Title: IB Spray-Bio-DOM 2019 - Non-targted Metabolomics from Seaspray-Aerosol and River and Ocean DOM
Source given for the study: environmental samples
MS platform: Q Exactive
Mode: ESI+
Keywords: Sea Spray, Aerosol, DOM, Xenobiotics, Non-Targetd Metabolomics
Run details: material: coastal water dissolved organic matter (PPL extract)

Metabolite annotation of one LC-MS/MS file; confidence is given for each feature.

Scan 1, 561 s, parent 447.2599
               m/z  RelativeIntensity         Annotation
            79.055                  5            C6H7+
            81.070                  5            C6H9+
            83.086                 12           C6H11+
            93.070                  5            C7H9+
            97.101                 54           C7H13+
           107.086                 19           C8H11+
           109.101                  4
           111.081                  3
           125.096                 86          C8H13O+
           135.081                 14          C9H11O+
           143.107                  5         C8H15O2+
           153.091                 12         C9H13O2+
           157.122                  3
           171.102                 12         C9H15O3+
           189.112                 52         C9H17O4+
           203.128                 29        C10H19O4+
           227.128                100        C12H19O4+
           245.139                 35        C12H21O5+
           259.154                 22        C13H23O5+
           397.223                  7 C21H33O7+ loss of CH6O2
           429.249                 53 C22H37O8+ loss of H2O
Annotation?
Ion C22H39O9+, likely [M+H]+ of C22H38O9; structure open. Estimated probability 0.99.

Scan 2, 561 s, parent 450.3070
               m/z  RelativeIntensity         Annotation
            79.055                  2
            81.070                  4            C6H9+
            83.086                  4           C6H11+
            89.060                  3
            93.070                  4            C7H9+
            95.086                  3
            97.065                  2
            97.101                 12           C7H13+
            99.044                  3
           107.086                  4           C8H11+
           109.101                  2
           121.101                  7           C9H13+
           125.096                 14          C8H13O+
           139.112                 13          C9H15O+
           153.091                  2
           155.107                  3
           157.123                  4
           171.102                  3
           183.138                 12        C11H19O2+
           189.113                 13         C9H17O4+
           197.118                  4        C11H17O3+
           199.133                  4
           201.113                  4        C10H17O4+
           215.128                100        C11H19O4+
           245.175                 41        C13H25O4+
           259.155                 25        C13H23O5+
           397.262                  3
           415.270                 20 C22H39O7+ loss of H2O + NH3
What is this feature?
Ion C22H44NO8+, likely [M+NH4]+ of C22H40O8; structure open. Estimated probability 1.00.

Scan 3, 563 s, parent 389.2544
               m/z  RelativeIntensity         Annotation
            79.055                  4            C6H7+
            81.070                  8            C6H9+
            83.086                  7           C6H11+
            89.060                  3
            93.070                  6            C7H9+
            95.086                  4
            97.065                  3
            97.101                 26           C7H13+
            99.044                  4
           107.086                  7           C8H11+
           109.101                  3
           121.101                  9           C9H13+
           125.096                 28          C8H13O+
           135.081                  3
           139.112                 22          C9H15O+
           143.107                  3
           153.091                  4         C9H13O2+
           157.123                  3
           171.102                  6         C9H15O3+
           183.138                  3
           189.112                 31         C9H17O4+
           197.117                  9        C11H17O3+
           199.133                  3
           201.149                 33        C11H21O3+
           215.128                100        C11H19O4+
           353.233                  3
           371.245                 17 C20H35O6+ loss of H2O
Which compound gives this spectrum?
Ion C20H37O7+, likely [M+H]+ of C20H36O7; structure open. Estimated probability 0.99.

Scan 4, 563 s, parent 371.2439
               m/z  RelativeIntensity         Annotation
            79.055                  4
            81.070                  8            C6H9+
            83.049                  2
            83.086                  6           C6H11+
            87.044                  5          C4H7O2+
            89.060                100          C4H9O2+
            93.070                  8            C7H9+
            95.086                  7           C7H11+
            97.065                  5           C6H9O+
            97.101                 16           C7H13+
            99.044                  8          C5H7O2+
           107.086                  6           C8H11+
           109.065                  2
           109.101                  5           C8H13+
           119.086                  3
           121.101                  9           C9H13+
           123.081                  5          C8H11O+
           125.096                 19          C8H13O+
           133.086                 57
           135.081                  4
           137.096                  3
           139.112                 10          C9H15O+
           140.107                  5
           141.111                  3
           153.091                  5         C9H13O2+
           158.118                 10
           159.121                  7
           171.102                  3
           177.113                 13
           183.138                  3
           189.113                 15         C9H17O4+
           197.118                 11        C11H17O3+
           199.133                  2
           201.149                  9        C11H21O3+
           215.128                 31        C11H19O4+
           353.254                  9
What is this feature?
The ion is C20H35O6+. This ion alone may not settle the call. Estimated probability 0.94.

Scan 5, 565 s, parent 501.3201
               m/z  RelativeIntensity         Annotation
            81.070                  4            C6H9+
            85.101                  3
            87.044                  8          C4H7O2+
            89.060                100          C4H9O2+
            93.070                  4
            95.049                  3
            95.086                  4           C7H11+
            97.065                  3
            98.984                  9           H4O4P+
           103.039                  3
           107.086                  5           C8H11+
           109.065                  3
           109.101                  5           C8H13+
           119.086                  5           C9H11+
           121.101                  4           C9H13+
           123.081                  5          C8H11O+
           125.000                 49         C2H6O4P+
           131.086                  3
           133.086                 71
           135.081                  3
           137.096                  3
           143.011                  5         C2H8O5P+
           143.070                  4         C7H11O3+
           145.102                  3
           147.081                  3
           159.117                  3
           169.026                 25        C4H10O5P+
           171.139                  3
           177.113                 11
           183.138                  5        C11H19O2+
           187.037                  3
           213.052                  6        C6H14O6P+
           231.063                  3
           257.079                  3
           275.089                  8        C8H20O8P+
           319.116                 55       C10H24O9P+
Identity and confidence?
Ion C23H50O9P+, likely [M+H]+ of C23H49O9P; structure open. Estimated probability 0.92.
Structure candidates for C23H49O9P [M+H]+, most likely first: CCCCCCCCCCCCCOCCOCCOCCOCCOCCOP(=O)(O)O (20%); other (80%)

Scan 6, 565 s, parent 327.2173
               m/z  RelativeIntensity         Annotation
            79.055                  9            C6H7+
            81.070                 14            C6H9+
            83.049                  4
            83.086                 24           C6H11+
            87.044                  3
            89.060                 74
            93.070                 12            C7H9+
            95.086                  7           C7H11+
            97.065                  5           C6H9O+
            97.101                 77           C7H13+
            98.984                 21
           107.086                 23           C8H11+
           109.065                  3
           109.101                  7           C8H13+
           111.081                  5          C7H11O+
           119.086                  3
           121.101                 14           C9H13+
           123.080                  5          C8H11O+
           125.096                100          C8H13O+
           133.086                 40
           135.081                 10          C9H11O+
           137.096                  3
           139.112                 26          C9H15O+
           143.107                  8         C8H15O2+
           153.091                 25         C9H13O2+
           157.122                  7         C9H17O2+
           165.091                  3
           171.102                 14         C9H15O3+
           174.992                  4
           177.113                  8
           189.112                 97         C9H17O4+
           203.128                  5        C10H19O4+
           273.185                  4
           291.196                  5 C18H27O3+ loss of 2 H2O
           309.210                  5
           327.216                 25 C18H31O5+ (precursor)
What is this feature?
Tentative composition C18H31O5+. Estimated probability 0.82.

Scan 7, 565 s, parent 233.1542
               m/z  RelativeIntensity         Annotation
           131.086                  8          C10H11+
           135.081                  3
           149.096                  6 C10H13O+ loss of C5H8O
           159.081                 11 C11H11O+ loss of C4H10O
           163.076                 13 C10H11O2+ loss of C5H10
           173.096                  2
           175.112                  2
           177.091                100 C11H13O2+ loss of C4H8
           187.148                  3
           191.107                  3
           215.144                  5 C15H19O+ loss of H2O
           233.154                 41 C15H21O2+ (precursor)
Identity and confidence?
The ion is C15H21O2+. Estimated probability 1.00.

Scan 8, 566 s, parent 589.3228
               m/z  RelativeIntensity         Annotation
            79.054                  5            C6H7+
            81.070                  4
            83.086                 28           C6H11+
            89.060                 10          C4H9O2+
            93.070                  5            C7H9+
            95.086                  3
            97.101                 33           C7H13+
           107.086                 11           C8H11+
           109.101                  3
           111.081                 16          C7H11O+
           125.000                  5
           125.096                 53          C8H13O+
           129.091                  3
           133.086                  5
           135.081                  6          C9H11O+
           139.075                 13         C8H11O2+
           143.107                  4
           153.091                 19         C9H13O2+
           157.086                 10         C8H13O3+
           169.026                  3
           171.102                 10         C9H15O3+
           175.097                 26         C8H15O4+
           189.112                 56         C9H17O4+
           213.112                 43        C11H17O4+
           227.128                100        C12H19O4+
           231.123                  6        C11H19O5+
           245.138                 13        C12H21O5+
           365.197                  9        C20H29O6+
           379.212                  5        C21H31O6+
           383.207                 38        C20H31O7+
           397.223                 21        C21H33O7+
           401.217                 46        C20H33O8+
           415.233                 21        C21H35O8+
           535.290                 12 C29H43O9+ loss of 3 H2O
           553.301                 20 C29H45O10+ loss of 2 H2O
           571.313                 15 C29H47O11+ loss of H2O
What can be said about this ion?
The ion is C29H49O12+. Estimated probability 1.00.

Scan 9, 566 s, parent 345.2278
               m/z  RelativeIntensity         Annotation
            79.055                  5            C6H7+
            81.070                 10            C6H9+
            83.086                 31           C6H11+
            89.060                  4          C4H9O2+
            93.070                 10            C7H9+
            95.086                  7           C7H11+
            97.065                  4           C6H9O+
            97.101                 41           C7H13+
           105.070                  3
           107.086                 15           C8H11+
           109.101                  5           C8H13+
           111.081                 17          C7H11O+
           121.101                  9           C9H13+
           125.096                 59          C8H13O+
           129.091                  5         C7H13O2+
           131.086                  3
           135.081                  6          C9H11O+
           135.117                  7          C10H15+
           139.076                  8         C8H11O2+
           139.112                 18          C9H15O+
           143.107                  5         C8H15O2+
           153.091                 12         C9H13O2+
           153.128                  6         C10H17O+
           157.086                  8         C8H13O3+
           157.101                  3
           157.122                  7         C9H17O2+
           169.101                  3
           171.102                 14         C9H15O3+
           175.097                 41         C8H15O4+
           189.112                100         C9H17O4+
           203.128                  5        C10H19O4+
           211.149                  4
           253.159                  3
           291.196                  3
           309.207                  7 C18H29O4+ loss of 2 H2O
           327.220                  7
Annotation?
Ion C18H33O6+, likely [M+H]+ of C18H32O6; structure open. Estimated probability 0.97.

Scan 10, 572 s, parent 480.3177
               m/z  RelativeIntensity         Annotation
            81.070                  3
            83.086                  8           C6H11+
            89.060                  5          C4H9O2+
            93.070                  2
            95.086                  3
            97.101                  5           C7H13+
            99.044                  7          C5H7O2+
           107.086                  3
           111.081                  6          C7H11O+
           121.101                  3
           125.096                  7          C8H13O+
           133.086                  5
           135.080                  2
           139.112                  6          C9H15O+
           155.107                 10         C9H15O2+
           157.123                  3
           169.122                  3
           175.097                  3
           183.104                  4
           183.138                 44        C11H19O2+
           184.074                  9
           185.118                  3
           185.154                  4
           189.112                  2
           201.112                100        C10H17O4+
           215.128                 13        C11H19O4+
           229.144                 21        C12H21O4+
           245.139                  8        C12H21O5+
           289.165                 22        C14H25O6+
           289.201                  3
What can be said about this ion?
Ion C23H46NO9+, likely [M+NH4]+ of C23H42O9; structure open. Estimated probability 0.96.

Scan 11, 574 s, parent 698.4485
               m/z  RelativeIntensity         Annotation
            81.070                  2            C6H9+
            82.065                  1           C5H8N+
            84.045                  1          C4H6NO+
            89.060                  2
            93.070                  2            C7H9+
            95.086                  4           C7H11+
           105.070                  1            C8H9+
           107.086                  2           C8H11+
           109.101                  2           C8H13+
           110.097                  2          C7H12N+
           113.096                  2          C7H13O+
           119.086                  2           C9H11+
           121.101                  2           C9H13+
           124.112                  2          C8H14N+
           133.101                  2
           135.117                  1          C10H15+
           138.092                  2         C8H12NO+
           141.091                  1         C8H13O2+
           147.117                  1          C11H15+
           156.102                  6        C8H14NO2+
           159.117                  1          C12H15+
           210.185                  2        C13H24NO+
           215.128                  2        C11H19O4+
           220.170                  1        C14H22NO+
           238.181                  6       C14H24NO2+
           266.212                  2       C16H28NO2+
           294.207                  3       C17H28NO3+
           312.217                  3       C17H30NO4+
           426.337                  3       C28H44NO2+
           444.348                  4       C28H46NO3+
           462.358                  2       C28H48NO4+
           500.374                  6       C31H50NO4+
           518.385                 10       C31H52NO5+
           536.396                 16       C31H54NO6+
           680.439                  1 C37H62NO10+ loss of H2O
           698.449                100 C37H64NO11+ (precursor)
What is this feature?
Tentative composition C37H64NO11+. Estimated probability 0.88.

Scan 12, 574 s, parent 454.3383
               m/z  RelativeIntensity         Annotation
            79.055                  4            C6H7+
            81.070                 13            C6H9+
            83.086                 17           C6H11+
            85.065                  7           C5H9O+
            87.044                  6          C4H7O2+
            89.060                100          C4H9O2+
            93.070                 13            C7H9+
            95.086                  9           C7H11+
            97.065                  7           C6H9O+
            97.101                  6           C7H13+
           101.060                  6          C5H9O2+
           107.086                 13           C8H11+
           109.101                  9           C8H13+
           111.081                  9          C7H11O+
           121.101                 10           C9H13+
           123.117                  5           C9H15+
           125.096                  4
           127.112                 53          C8H15O+
           129.091                 15         C7H13O2+
           133.086                 62
           149.133                 61          C11H17+
           167.143                 46         C11H19O+
           171.138                  4        C10H19O2+
           177.113                 15
           185.154                  4        C11H21O2+
           199.170                 16        C12H23O2+
           211.170                 77        C13H23O2+
           215.128                  4
           225.185                  6        C14H25O2+
           229.180                 12        C13H25O3+
           239.149                 24        C10H23O6+
           269.268                  4
           273.208                  6
           317.233                  7
           405.286                 21 C21H41O7+ loss of CH7NO
           437.311                 17 C22H45O8+ loss of NH3
Best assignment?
Ion C22H48NO8+, likely [M+NH4]+ of C22H44O8; structure open. Class: Fatty Acyls. Estimated probability 0.99.

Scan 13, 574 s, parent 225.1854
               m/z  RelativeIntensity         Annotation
            81.070                  4            C6H9+
            83.086                  6           C6H11+
            85.065                 12           C5H9O+
            93.070                  6            C7H9+
            95.086                  8           C7H11+
           107.086                 18           C8H11+
           109.065                  3
           109.101                 31           C8H13+
           111.081                  2
           119.086                 15           C9H11+
           121.101                 11           C9H13+
           123.081                  2
           123.117                  8           C9H15+
           125.060                  3
           125.096                  3
           133.101                  7
           137.060                  5
           137.096                  2
           147.117                  5 C11H15+ loss of C3H10O2
           149.133                100 C11H17+ loss of C3H8O2
           161.133                  2
           167.143                  3
           189.128                  3
           189.164                 12 C14H21+ loss of 2 H2O
           207.138                  2
           207.175                  4
           225.184                  3 C14H25O2+ (precursor)
Which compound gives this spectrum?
Ion C14H25O2+, likely [M+H]+ of C14H24O2; structure open. Estimated probability 0.74.

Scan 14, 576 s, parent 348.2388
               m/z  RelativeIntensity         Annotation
            79.054                  3
            81.070                  4            C6H9+
            83.086                 24           C6H11+
            93.070                  4            C7H9+
            95.086                  5           C7H11+
            97.065                  3
            97.101                  3
           107.086                  2
           109.101                  3
           111.081                 18          C7H11O+
           119.086                  3
           121.102                  5           C9H13+
           129.091                  5         C7H13O2+
           139.076                  4
           139.112                 60          C9H15O+
           157.086                 17         C8H13O3+
           157.122                  3
           175.097                100         C8H15O4+
           285.184                  3
           307.189                  2
           316.198                  3
           331.191                  4
Which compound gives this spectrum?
Ion C17H34NO6+, likely [M+NH4]+ of C17H30O6; structure open. Estimated probability 0.98.

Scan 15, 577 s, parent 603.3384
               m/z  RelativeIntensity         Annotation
            79.055                  4            C6H7+
            81.070                  4            C6H9+
            83.086                 11           C6H11+
            89.060                  3
            93.070                  3
            97.101                 41           C7H13+
           103.039                  4
           107.086                 13           C8H11+
           109.101                  3
           111.081                  3
           125.096                 62          C8H13O+
           133.086                  2
           135.081                  7          C9H11O+
           143.107                  5         C8H15O2+
           153.091                 25         C9H13O2+
           171.102                 13         C9H15O3+
           189.112                 62         C9H17O4+
           227.128                100        C12H19O4+
           241.216                  2
           245.139                 12        C12H21O5+
           305.176                  3
           323.187                  2
           379.212                 12        C21H31O6+
           397.223                 49        C21H33O7+
           415.233                 52        C21H35O8+
           549.307                  9 C30H45O9+ loss of 3 H2O
           567.317                 15 C30H47O10+ loss of 2 H2O
           585.328                 12 C30H49O11+ loss of H2O
What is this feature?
The ion is C30H51O12+. Estimated probability 0.97.

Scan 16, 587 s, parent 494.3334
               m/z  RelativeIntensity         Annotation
            79.054                  3
            81.070                  3
            83.086                  6           C6H11+
            87.044                  2
            89.060                  4          C4H9O2+
            93.070                  3
            95.086                  3
            97.101                 11           C7H13+
            99.044                  5          C5H7O2+
           100.112                  3
           107.086                  4
           109.101                  2
           111.081                  3
           125.096                 19          C8H13O+
           133.086                  4
           135.081                  2
           139.112                  7          C9H15O+
           153.091                  2
           157.123                  5         C9H17O2+
           169.123                 12        C10H17O2+
           183.138                 33        C11H19O2+
           184.074                 14        C9H12O4+•
           189.112                  8         C9H17O4+
           197.117                  3
           199.133                  4
           201.148                  2
           203.128                  6        C10H19O4+
           215.128                100        C11H19O4+
           229.144                 43        C12H21O4+
           236.150                  8       C10H22NO5+
           259.154                  8        C13H23O5+
           275.186                  6        C14H27O5+
           289.202                  3
           303.181                 19        C15H27O6+
What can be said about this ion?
Ion C24H48NO9+, likely [M+NH4]+ of C24H44O9; structure open. Estimated probability 0.95.

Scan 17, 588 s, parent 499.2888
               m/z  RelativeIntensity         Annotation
            79.055                  1
            81.070                  2            C6H9+
            83.086                  1
            89.060                  3          C4H9O2+
            93.070                  3            C7H9+
            95.049                  1
            95.086                  2           C7H11+
            97.101                  1
           101.060                  1
           103.039                  2          C4H7O3+
           105.070                  1
           107.086                  2           C8H11+
           109.065                  2           C7H9O+
           109.101                  1
           111.081                  2          C7H11O+
           119.086                  1
           121.101                  1
           123.081                  2          C8H11O+
           125.000                  1
           133.086                  1
           133.102                  1
           135.081                  2          C9H11O+
           139.016                  2
           151.076                  1
           159.117                  1
           169.086                  2
           184.074                  1
           185.154                 11        C11H21O2+
           186.157                  9
           191.007                  2
           199.113                  2         C14H15O+
           200.115                  2
           243.160                  1
           311.184                 38      C15H28NaO5+
           343.174                  2
           499.289                100 C24H44NaO9+ (precursor)
Which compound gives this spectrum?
Ion C24H44NaO9+, likely [M+Na]+ of C24H44O9; structure open. This ion alone may not settle the call. Estimated probability 0.93.

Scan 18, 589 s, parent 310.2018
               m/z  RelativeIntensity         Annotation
            81.070                  6            C6H9+
            83.086                  4
            93.070                  5            C7H9+
            95.086                  8           C7H11+
           107.086                  3
           109.102                  6           C8H13+
           111.081                  5          C7H11O+
           119.086                  4
           121.065                  5           C8H9O+
           121.101                  7           C9H13+
           123.081                  5          C8H11O+
           124.084                  4
           125.096                  4
           127.112                  3
           131.086                  5          C10H11+
           135.081                  3
           137.096                  5          C9H13O+
           139.076                  4
           140.107                 19
           147.117                  3
           149.097                 12         C10H13O+
           153.091                  4         C9H13O2+
           163.112                  4         C11H15O+
           191.107                 10        C12H15O2+
           195.138                 13        C12H19O2+
           219.102                  4
           237.112                  4 C13H17O4+ loss of C4H11N
           247.206                  9
           265.180                100 C16H25O3+ loss of CH3NO
           269.174                  7 C15H25O4+ loss of C2H3N
           275.165                  3
           275.202                 10
           278.177                  3
           293.175                  5 C17H25O4+ loss of NH3
           293.211                  5
           310.203                  5 C17H28NO4+ (precursor)
Annotation?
The ion is C17H28NO4+. Estimated probability 0.99.
